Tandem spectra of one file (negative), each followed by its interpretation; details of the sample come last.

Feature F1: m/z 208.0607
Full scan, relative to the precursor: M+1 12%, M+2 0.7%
{164.071, 100} <C9H10NO2- (CO2 lost)> | {208.061, 57} <C10H10NO4- (precursor)> | {149.048, 17} <C8H7NO2-•> | {107.050, 14} | {165.074, 8} | {148.040, 5} <C8H6NO2- (C2H4O2 lost)> | {162.056, 3} <C9H8NO2- (CH2O2 lost)> | {56.014, 3} | {93.034, 2} <C6H5O->
ID: Level 3: C10H11NO4 | [M-H]- | COc1ccc(C(=O)NCC(=O)O)cc1 or isomer. Class: Organic acids and derivatives > Carboxylic acids and derivatives. Retention time: 5.8 min. Collision energy 35.

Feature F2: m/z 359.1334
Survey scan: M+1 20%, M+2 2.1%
{183.102, 100} <C10H15O3-> | {113.024, 99} <C5H5O3-> | {85.029, 52} <C4H5O2-> | {59.014, 26} <C2H3O2-> | {193.035, 17} <C6H9O7-> | {75.009, 16} <C2H3O3-> | {71.014, 16} <C3H3O2-> | {95.013, 15} <C5H3O2-> | {99.008, 14} <C4H3O3-> | {72.993, 13} <C2HO3-> | {175.024, 10} <C6H7O6-> | {89.024, 10} <C3H5O3-> | {103.003, 9} <C3H3O4-> | {184.105, 9} | {165.092, 8} <C10H13O2-> | {117.019, 7} <C4H5O4-> | {129.019, 6} <C5H5O4-> | {115.003, 6} <C4H3O4->
ID: Likely formula C16H24O9 ([M-H]-, ion C16H23O9-). Retention time: 5.8 min. Collision energy 35.
Ranked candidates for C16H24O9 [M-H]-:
  12% CC(=CC1C(C(=O)OC2OC(C(=O)O)C(O)C(O)C2O)C1(C)C)CO
  88% not listed

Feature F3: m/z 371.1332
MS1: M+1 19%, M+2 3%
{113.024, 100} <C5H5O3-> | {371.134, 93} <C17H23O9- (precursor)> | {85.029, 57} <C4H5O2-> | {75.008, 55} <C2H3O3-> | {195.066, 36} | {71.014, 34} <C3H3O2-> | {59.014, 24} <C2H3O2-> | {151.076, 16} | {87.008, 15} <C3H3O3-> | {95.013, 14} <C5H3O2-> | {99.008, 13} <C4H3O3-> | {193.035, 10} | {175.024, 9} <C6H7O6-> | {89.024, 9} <C3H5O3-> | {117.019, 9} <C4H5O4-> | {136.053, 9} | {72.993, 8} <C2HO3-> | {120.012, 7}
ID: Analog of P-cresol glucuronide (Cc1ccc(OC2OC(C(=O)O)C(O)C(O)C2O)cc1); mass difference +88.0524, +C4H8O2. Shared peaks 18, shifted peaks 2. That gives C17H24O9 ([M-H]-). The scaffold is a hypothesis. Retention time: 5.9 min. Collision energy 35.

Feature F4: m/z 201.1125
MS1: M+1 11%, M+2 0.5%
{87.045, 100} <C4H7O2-> | {113.060, 65} <C6H9O2- (C4H8O2 lost)> | {201.113, 41} <C10H17O4- (precursor)> | {57.034, 41} <C3H5O-> | {139.113, 24} <C9H15O- (CH2O3 lost)> | {121.102, 22} <C9H13- (CH4O4 lost)> | {155.107, 21} <C9H15O2- (CH2O2 lost)> | {137.097, 10} <C9H13O- (CH2O2 + H2O lost)> | {86.037, 7} | {101.061, 6} <C5H9O2-> | {71.050, 5} <C4H7O-> | {83.050, 5} <C5H7O-> | {85.029, 5} <C4H5O2-> | {59.014, 4} <C2H3O2-> | {114.064, 4} | {183.102, 3} | {88.048, 3} | {157.123, 3}
ID: Ion formula C10H17O4-; adduct and structure open. Likely class: Fatty Acyls. Retention time: 5.9 min. Collision energy 35.

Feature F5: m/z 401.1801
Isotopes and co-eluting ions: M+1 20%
{113.024, 100} <C5H5O3-> | {401.181, 77} <C19H29O9- (precursor)> | {75.009, 61} <C2H3O3-> | {85.029, 54} <C4H5O2-> | {225.113, 38} <C12H17O4-> | {71.014, 31} <C3H3O2-> | {59.014, 27} <C2H3O2-> | {87.008, 11} <C3H3O3-> | {99.008, 11} <C4H3O3-> | {193.035, 11} <C6H9O7-> | {89.024, 11} <C3H5O3-> | {72.993, 11} <C2HO3-> | {103.003, 10} <C3H3O4-> | {175.024, 10} <C6H7O6-> | {95.014, 9} <C5H3O2-> | {163.113, 8} <C11H15O-> | {117.019, 7} <C4H5O4-> | {57.034, 6} <C3H5O->
ID: Likely formula C19H30O9 ([M-H]-, ion C19H29O9-). Retention time: 5.9 min. Collision energy 35.

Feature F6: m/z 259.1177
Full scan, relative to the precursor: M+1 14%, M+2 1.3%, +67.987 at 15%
{215.128, 100} <C11H19O4- (CO2 lost)> | {115.076, 18} <C6H11O2-> | {259.118, 18} <C12H19O6- (precursor)> | {179.071, 15} <C10H11O3- (C2H8O3 lost)> | {216.132, 11} | {197.118, 7} <C11H17O3- (CH2O3 lost)> | {159.066, 5} <C7H11O4-> | {113.061, 4} <C6H9O2-> | {85.066, 3} | {141.055, 3} | {213.113, 3} | {244.004, 3} | {180.074, 2}
ID: Likely formula C12H20O6 ([M-H]-, ion C12H19O6-). Retention time: 5.9 min. Collision energy 35.

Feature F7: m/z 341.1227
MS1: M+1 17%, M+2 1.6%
{165.092, 100} <C10H13O2-> | {113.024, 83} <C5H5O3-> | {85.029, 59} <C4H5O2-> | {59.014, 44} <C2H3O2-> | {75.009, 32} <C2H3O3-> | {99.008, 24} <C4H3O3-> | {117.019, 19} <C4H5O4-> | {95.014, 16} <C5H3O2-> | {71.014, 16} <C3H3O2-> | {87.009, 16} <C3H3O3-> | {89.024, 14} <C3H5O3-> | {166.095, 11} | {129.019, 9} <C5H5O4-> | {341.123, 9} <C16H21O8- (precursor)> | {103.003, 6} <C3H3O4-> | {175.024, 6} <C6H7O6-> | {115.004, 6} <C4H3O4-> | {57.034, 5} <C3H5O->
ID: Likely formula C16H22O8 ([M-H]-, ion C16H21O8-). Retention time: 5.9 min. Collision energy 35.

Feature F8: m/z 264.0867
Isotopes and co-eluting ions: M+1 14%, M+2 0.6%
{146.045, 100} <C5H8NO4- from *NC(CCC(=O)O)C(=O)O> | {128.035, 29} <C5H6NO3-> | {102.056, 22} <C4H8NO2-> | {91.055, 5} <C7H7- from *Cc1ccccc1> | {147.049, 4} | {264.087, 2} <C13H14NO5- (precursor)>
ID: Best structure, with high confidence: N-Phenylacetylglutamic acid, O=C(O)CCC(NC(=O)Cc1ccccc1)C(=O)O (C13H15NO5, [M-H]-). Likely class: Carboxylic acids and derivatives. Retention time: 6.0 min. Collision energy 35.
Ranked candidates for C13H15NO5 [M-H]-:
  93% N-Phenylacetylglutamic acid, O=C(O)CCC(NC(=O)Cc1ccccc1)C(=O)O
  7% not listed

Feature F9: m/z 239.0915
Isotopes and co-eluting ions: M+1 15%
{59.014, 100} <C2H3O2-> | {195.102, 16} <C11H15O3- (CO2 lost)> | {141.055, 13} <C7H9O3- (C5H6O2 lost)> | {151.112, 6} <C10H15O- (C2O4 lost)> | {239.092, 5} <C12H15O5- (precursor)> | {177.091, 3} | {135.081, 3} | {60.017, 3} | {97.066, 2}
ID: Likely formula C12H16O5 ([M-H]-, ion C12H15O5-). Retention time: 6.0 min. Collision energy 35.
Ranked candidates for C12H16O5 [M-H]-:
  12% O=C(O)CC=CCC1C(=O)CCC1CC(=O)O (in silico)
  7% 2-carboxyethyl-5-furanpentanoic acid, O=C(O)CCCCc1ccc(CCC(=O)O)o1
  7% O=C(O)CC1CCC2OC3CC2(CCC3=O)O1
  5% O=C(O)CC1CCC2OC3CC2(CC2OC23)O1
  3% 3-methyl-5-carboxypropyl-2-furanpropanoic acid, Cc1cc(CCCC(=O)O)oc1CCC(=O)O
  66% not listed

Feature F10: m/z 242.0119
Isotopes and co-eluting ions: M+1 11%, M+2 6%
{162.055, 100} <C9H8NO2- (SO3 lost)> | {79.957, 63} | {242.012, 46} <C9H8NO5S- (precursor)> | {80.965, 17} <HO3S-> | {147.032, 16} <C8H5NO2-•> | {163.076, 12} | {163.059, 11} | {163.040, 3} | {181.123, 3} | {163.112, 3} | {225.112, 3} | {148.036, 3} | {226.988, 2}
ID: Likely formula C9H9NO5S ([M-H]-, ion C9H8NO5S-). Likely class: Organic sulfuric acids and derivatives. Retention time: 6.0 min. Collision energy 35.
Ranked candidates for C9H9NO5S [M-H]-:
  19% (6-methoxy-1H-indol-5-yl) hydrogen sulfate, COc1cc2[nH]ccc2cc1OS(=O)(=O)O
  7% Cn1ccc2cc(OS(=O)(=O)O)c(O)cc21 (in silico)
  74% not listed

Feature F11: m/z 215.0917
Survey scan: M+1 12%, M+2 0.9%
{155.071, 100} <C8H11O3- (C2H4O2 lost)> | {59.014, 76} <C2H3O2-> | {153.092, 67} <C9H13O2- (CH2O3 lost)> | {215.092, 39} <C10H15O5- (precursor)> | {111.081, 32} <C7H11O-> | {171.102, 25} <C9H15O3- (CO2 lost)> | {197.081, 19} <C10H13O4- (H2O lost)> | {99.008, 16} <C4H3O3-> | {156.074, 9} | {154.095, 6} | {179.071, 3} | {135.081, 3} | {137.060, 2} | {127.076, 2} | {127.112, 2}
ID: Ion formula C10H15O5-; adduct and structure open. Retention time: 6.0 min. Collision energy 35.

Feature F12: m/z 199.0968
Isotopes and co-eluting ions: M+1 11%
{199.097, 100} <C10H15O4- (precursor)> | {111.045, 73} <C6H7O2- (C4H8O2 lost)> | {57.034, 62} <C3H5O-> | {181.086, 51} <C10H13O3- (H2O lost)> | {72.993, 48} <C2HO3-> | {123.045, 17} <C7H7O2- (C3H8O2 lost)> | {85.029, 16} <C4H5O2-> | {137.097, 13} <C9H13O- (CH2O3 lost)> | {164.836, 9} | {155.107, 8} <C9H15O2- (CO2 lost)> | {67.055, 7} <C5H7-> | {162.839, 7} | {182.090, 7} | {112.048, 6} | {59.014, 6} <C2H3O2-> | {119.086, 6} <C9H11- (CH4O4 lost)> | {71.014, 5} <C3H3O2-> | {83.050, 5} <C5H7O->
ID: Ion formula C10H15O4-; adduct and structure open. Retention time: 6.0 min. Collision energy 35.

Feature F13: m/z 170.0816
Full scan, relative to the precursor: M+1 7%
{127.076, 100} <C7H11O2- (HNCO lost)> | {126.092, 59} <C7H12NO- (CO2 lost)> | {170.082, 41} <C8H12NO3- (precursor)> | {82.030, 13} <C4H4NO- (C4H8O2 lost)> | {74.025, 13} <C2H4NO2- (C6H8O lost)> | {109.065, 8} <C7H9O- (CH3NO2 lost)> | {124.077, 6} <C7H10NO- (CH2O2 lost)> | {59.014, 4} <C2H3O2-> | {41.999, 4} | {153.055, 4} | {56.014, 3}
ID: Ion formula C8H12NO3-; adduct and structure open. Retention time: 6.0 min. Collision energy 35.

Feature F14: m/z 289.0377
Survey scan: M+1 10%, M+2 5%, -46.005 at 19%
{209.081, 100} <C11H13O4- (SO3 lost)> | {289.038, 66} <C11H13O7S- (precursor)> | {210.085, 12} | {191.071, 6} <C11H11O3- (H2O4S lost)> | {79.957, 6} | {151.040, 4} | {225.076, 3} | {165.091, 3} | {96.960, 2}
ID: Ion formula C11H13O7S-; adduct and structure open. Retention time: 6.0 min. Collision energy 35.

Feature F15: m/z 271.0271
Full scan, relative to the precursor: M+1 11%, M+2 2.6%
{191.071, 100} <C11H11O3- (SO3 lost)> | {271.027, 59} <C11H11O6S- (precursor)> | {192.074, 12} | {79.957, 3}
ID: Likely formula C11H12O6S ([M-H]-, ion C11H11O6S-). Retention time: 6.0 min. Collision energy 35.
Ranked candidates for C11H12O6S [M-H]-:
  15% 5-(4'-Hydroxyphenyl)-gamma-valerolactone 4'-sulfate, O=C1CCC(Cc2ccc(OS(=O)(=O)O)cc2)O1
  3% 5-(Hydroxyphenyl)-gamma-valerolactone-O-sulphate, O=C1CCC(Cc2cccc(OS(=O)(=O)O)c2)O1
  82% not listed

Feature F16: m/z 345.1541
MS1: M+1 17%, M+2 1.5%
{345.154, 100} <C16H25O8- (precursor)> | {75.009, 46} <C2H3O3-> | {85.029, 30} <C4H5O2-> | {113.024, 30} <C5H5O3-> | {327.144, 7} <C16H23O7- (H2O lost)> | {157.014, 6} <C6H5O5-> | {95.014, 6} <C5H3O2-> | {71.014, 5} <C3H3O2-> | {129.019, 4} <C5H5O4-> | {59.014, 3} <C2H3O2-> | {99.008, 3} <C4H3O3-> | {57.034, 3} <C3H5O-> | {116.011, 2} | {112.016, 2} | {285.134, 2} <C14H21O6- (C2H4O2 lost)> | {117.019, 2} <C4H5O4-> | {83.014, 2} <C4H3O2-> | {87.008, 2} <C3H3O3->
ID: Likely formula C16H26O8 ([M-H]-, ion C16H25O8-). Retention time: 6.1 min. Collision energy 35.

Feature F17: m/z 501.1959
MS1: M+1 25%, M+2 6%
{113.024, 100} <C5H5O3-> | {325.165, 47} <C17H25O6-> | {293.139, 46} <C16H21O5-> | {85.029, 41} <C4H5O2-> | {59.014, 25} <C2H3O2-> | {99.008, 23} <C4H3O3-> | {95.013, 14} <C5H3O2-> | {275.128, 13} <C16H19O4-> | {75.008, 13} <C2H3O3-> | {175.024, 12} <C6H7O6-> | {71.014, 12} <C3H3O2-> | {117.019, 11} <C4H5O4-> | {87.008, 11} <C3H3O3-> | {129.019, 10} <C5H5O4-> | {103.003, 9} <C3H3O4-> | {326.169, 7} | {294.142, 6} | {187.006, 6}
ID: Likely formula C23H34O12 ([M-H]-, ion C23H33O12-). Retention time: 6.1 min. Collision energy 35.

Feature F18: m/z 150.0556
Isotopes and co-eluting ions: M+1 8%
{150.056, 100} <C8H8NO2- (precursor)> | {93.034, 39} <C6H5O- (C2H3NO lost)> | {107.050, 18} <C7H7O- (HNCO lost)> | {62.991, 10} | {89.024, 8} | {132.996, 7} | {101.024, 5} | {71.014, 5} <C3H3O2- (C5H5N lost)> | {78.986, 5} | {94.037, 4} | {59.014, 3} <C2H3O2- (C6H5N lost)> | {95.980, 2} | {59.012, 2} | {96.975, 2}
ID: Likely formula C8H9NO2 ([M-H]-, ion C8H8NO2-). Retention time: 6.1 min. Collision energy 35.
Ranked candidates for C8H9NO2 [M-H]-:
  18% Mandelamide, NC(=O)C(O)c1ccccc1
  8% 4-Hydroxyphenylacetamide, NC(=O)Cc1ccc(O)cc1
  74% not listed

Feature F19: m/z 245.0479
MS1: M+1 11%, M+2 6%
{245.048, 100} <C10H13O5S- (precursor)> | {165.092, 74} <C10H13O2- (SO3 lost)> | {80.965, 42} <HO3S-> | {79.957, 26} | {166.095, 7} | {96.960, 3} | {183.102, 2} | {59.014, 2} | {187.007, 1}
ID: Likely formula C10H14O5S ([M-H]-, ion C10H13O5S-). Likely class: Organic sulfuric acids and derivatives. Retention time: 6.1 min. Collision energy 35.
Ranked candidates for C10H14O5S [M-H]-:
  41% (3-tert-butyl-4-hydroxyphenyl) hydrogen sulfate, CC(C)(C)c1cc(OS(=O)(=O)O)ccc1O
  6% (2-tert-butyl-4-hydroxyphenyl) hydrogen sulfate, CC(C)(C)c1cc(O)ccc1OS(=O)(=O)O (in silico)
  53% not listed

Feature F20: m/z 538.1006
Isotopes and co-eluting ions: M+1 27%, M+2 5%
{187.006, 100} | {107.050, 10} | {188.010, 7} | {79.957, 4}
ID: No annotation. Retention time: 6.1 min. Collision energy 35.

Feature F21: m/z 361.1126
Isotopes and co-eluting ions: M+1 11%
{113.024, 100} <C5H5O3-> | {141.092, 78} <C8H13O2-> | {85.029, 60} <C4H5O2-> | {185.118, 39} <C10H17O3-> | {75.009, 29} <C2H3O3-> | {59.014, 27} <C2H3O2-> | {71.014, 19} <C3H3O2-> | {95.014, 16} <C5H3O2-> | {99.008, 16} <C4H3O3-> | {103.003, 11} <C3H3O4-> | {185.082, 10} <C9H13O4-> | {89.024, 8} <C3H5O3-> | {193.035, 8} <C6H9O7-> | {72.993, 7} <C2HO3-> | {117.019, 7} <C4H5O4-> | {142.095, 7} | {87.008, 6} <C3H3O3-> | {175.024, 6} <C6H7O6->
ID: Likely formula C15H22O10 ([M-H]-, ion C15H21O10-). Likely class: Organooxygen compounds. Retention time: 6.2 min. Collision energy 35.

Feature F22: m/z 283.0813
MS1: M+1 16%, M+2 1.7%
{107.050, 100} <C7H7O-> | {113.024, 85} <C5H5O3-> | {85.029, 70} <C4H5O2-> | {59.014, 58} <C2H3O2-> | {75.009, 34} <C2H3O3-> | {99.008, 31} <C4H3O3-> | {117.019, 23} <C4H5O4-> | {95.014, 21} <C5H3O2-> | {87.008, 19} <C3H3O3-> | {89.024, 18} <C3H5O3-> | {71.014, 15} <C3H3O2-> | {129.019, 11} <C5H5O4-> | {115.003, 9} <C4H3O4-> | {57.034, 8} <C3H5O-> | {103.003, 7} <C3H3O4-> | {175.024, 6} <C6H7O6-> | {108.053, 5} | {72.993, 5} <C2HO3->
ID: C13H16O7, seen as [M-H]-. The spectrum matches P-cresol glucuronide, Cc1ccc(OC2OC(C(=O)O)C(O)C(O)C2O)cc1 (MSI level 2). A positional isomer or stereoisomer could give the same spectrum. Retention time: 6.2 min. Collision energy 35.

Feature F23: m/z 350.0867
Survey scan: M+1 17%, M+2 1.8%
{113.024, 100} <C5H5O3-> | {193.035, 61} <C6H9O7-> | {85.029, 49} <C4H5O2-> | {59.014, 41} <C2H3O2-> | {174.055, 33} <C10H8NO2-> | {103.003, 29} <C3H3O4-> | {72.993, 27} <C2HO3-> | {130.066, 19} <C9H8N-> | {89.024, 19} <C3H5O3-> | {71.014, 18} <C3H3O2-> | {131.035, 18} <C5H7O4-> | {101.024, 13} <C4H5O3-> | {99.008, 13} <C4H3O3-> | {95.013, 12} <C5H3O2-> | {73.029, 9} <C3H5O2-> | {75.009, 8} <C2H3O3-> | {117.019, 8} <C4H5O4-> | {175.024, 7} <C6H7O6->
ID: Likely formula C16H17NO8 ([M-H]-, ion C16H16NO8-). Retention time: 6.2 min. Collision energy 35.
Ranked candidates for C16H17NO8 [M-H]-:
  14% Indolylacetylglucuronide, O=C(Cc1c[nH]c2ccccc12)OC1OC(C(=O)O)C(O)C(O)C1O
  86% not listed

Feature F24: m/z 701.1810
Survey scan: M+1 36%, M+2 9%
{193.035, 100} <C6H9O7-> | {113.024, 62} <C5H5O3-> | {174.055, 38} <C10H8NO2-> | {85.029, 17} <C4H5O2-> | {175.024, 12} <C6H7O6-> | {103.003, 12} <C3H3O4-> | {131.035, 10} <C5H7O4-> | {89.024, 8} <C3H5O3-> | {130.066, 8} <C9H8N-> | {95.013, 6} <C5H3O2-> | {99.008, 5} <C4H3O3-> | {194.038, 5} | {101.024, 3} | {157.014, 3} | {75.008, 3} | {175.059, 3} | {117.019, 2} | {114.027, 2}
ID: Ion formula C32H33N2O16-; adduct and structure open. Retention time: 6.2 min. Collision energy 35.
Ranked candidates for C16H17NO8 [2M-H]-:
  19% Indolylacetylglucuronide, O=C(Cc1c[nH]c2ccccc12)OC1OC(C(=O)O)C(O)C(O)C1O
  8% O=C(O)C1OC(OC2C(=NO)C=Cc3ccccc32)C(O)C(O)C1O
  4% O=C(Cc1cc2ccccc2[nH]1)OC1OC(C(=O)O)C(O)C(O)C1O (in silico)
  69% not listed

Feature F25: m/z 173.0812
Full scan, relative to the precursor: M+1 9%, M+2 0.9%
{111.081, 100} <C7H11O- (CH2O3 lost)> | {173.081, 51} <C8H13O4- (precursor)> | {129.092, 8} <C7H13O2- (CO2 lost)> | {112.085, 7} | {83.050, 4} <C5H7O- (C3H6O3 lost)>
ID: Neutral formula C8H14O4 ([M-H]-); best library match Suberic acid, SMILES OC(=O)CCCCCCC(=O)O. In shorthand, FA 8:1;O2. Retention time: 6.3 min. Collision energy 35.

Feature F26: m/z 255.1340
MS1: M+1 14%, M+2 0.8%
{145.061, 100} <C5H9N2O3-> | {127.051, 17} <C5H7N2O2-> | {146.065, 5} | {128.035, 3} | {255.134, 2} <C12H19N2O4- (precursor)>
ID: Ion formula C12H19N2O4-; adduct and structure open. Likely class: Carboxylic acids and derivatives. Retention time: 6.3 min. Collision energy 35.

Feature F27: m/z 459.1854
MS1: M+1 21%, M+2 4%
{283.154, 100} <C15H23O5-> | {113.024, 41} <C5H5O3-> | {459.186, 41} <C21H31O11- (precursor)> | {85.029, 17} <C4H5O2-> | {397.185, 14} <C20H29O8- (CH2O3 lost)> | {75.008, 14} <C2H3O3-> | {284.158, 14} | {175.024, 13} <C6H7O6-> | {59.014, 10} <C2H3O2-> | {71.014, 9} <C3H3O2-> | {99.008, 8} <C4H3O3-> | {265.144, 8} <C15H21O4-> | {87.008, 6} <C3H3O3-> | {115.003, 5} <C4H3O4-> | {441.176, 4} <C21H29O10- (H2O lost)> | {129.019, 4} <C5H5O4-> | {155.071, 4} | {129.055, 4}
ID: Likely formula C21H32O11 ([M-H]-, ion C21H31O11-). Retention time: 6.3 min. Collision energy 35.

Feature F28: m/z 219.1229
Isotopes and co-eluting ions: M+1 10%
{129.092, 100} <C7H13O2- (C3H6O3 lost)> | {219.123, 47} <C10H19O5- (precursor)> | {201.113, 21} <C10H17O4- (H2O lost)> | {155.107, 17} <C9H15O2- (CH2O2 + H2O lost)> | {83.014, 10} <C4H3O2-> | {59.014, 9} <C2H3O2-> | {102.056, 7} | {130.095, 7} | {101.024, 6} <C4H5O3-> | {139.112, 5} <C9H15O- (CH4O4 lost)> | {137.097, 4} <C9H13O- (CH6O4 lost)> | {99.081, 4} | {139.040, 3} | {57.034, 3} | {71.014, 3} | {202.116, 2}
ID: Likely formula C10H20O5 ([M-H]-, ion C10H19O5-). Retention time: 6.3 min. Collision energy 35.
Ranked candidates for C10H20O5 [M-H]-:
  13% CCCCCC(O)C(O)CC(O)C(=O)O (in silico)
  5% 1,2,3,5-tetrahydroxydecan-4-one, CCCCCC(O)C(=O)C(O)C(O)CO
  82% not listed

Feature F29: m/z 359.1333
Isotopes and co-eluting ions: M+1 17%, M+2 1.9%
{183.102, 100} <C10H15O3-> | {113.024, 79} <C5H5O3-> | {85.029, 43} <C4H5O2-> | {59.014, 25} <C2H3O2-> | {95.013, 13} <C5H3O2-> | {71.014, 12} <C3H3O2-> | {193.035, 12} <C6H9O7-> | {99.008, 11} <C4H3O3-> | {75.008, 11} <C2H3O3-> | {103.003, 11} <C3H3O4-> | {184.105, 8} | {175.025, 7} <C6H7O6-> | {89.024, 7} <C3H5O3-> | {72.993, 6} <C2HO3-> | {117.019, 6} <C4H5O4-> | {129.019, 5} <C5H5O4-> | {87.008, 5} <C3H3O3-> | {57.034, 4} <C3H5O->
ID: Likely formula C16H24O9 ([M-H]-, ion C16H23O9-). Retention time: 6.4 min. Collision energy 35.
Ranked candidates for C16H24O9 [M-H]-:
  12% CC(=CC1C(C(=O)OC2OC(C(=O)O)C(O)C(O)C2O)C1(C)C)CO
  88% not listed

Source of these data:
MS platform: Thermo Orbitrap Exploris 480
Study design: Urine metabolite profiling of men at baseline altitude and after a month at high altitude to find metabolic changes caused by hypobaric hypoxia.
Run type: pooled QC
This injection: chromatography: Reversed phase; ACQUITY UPLC HSS C18 (100 x 2.1mm,1.8um); sample source: Solvent Mixture
Title: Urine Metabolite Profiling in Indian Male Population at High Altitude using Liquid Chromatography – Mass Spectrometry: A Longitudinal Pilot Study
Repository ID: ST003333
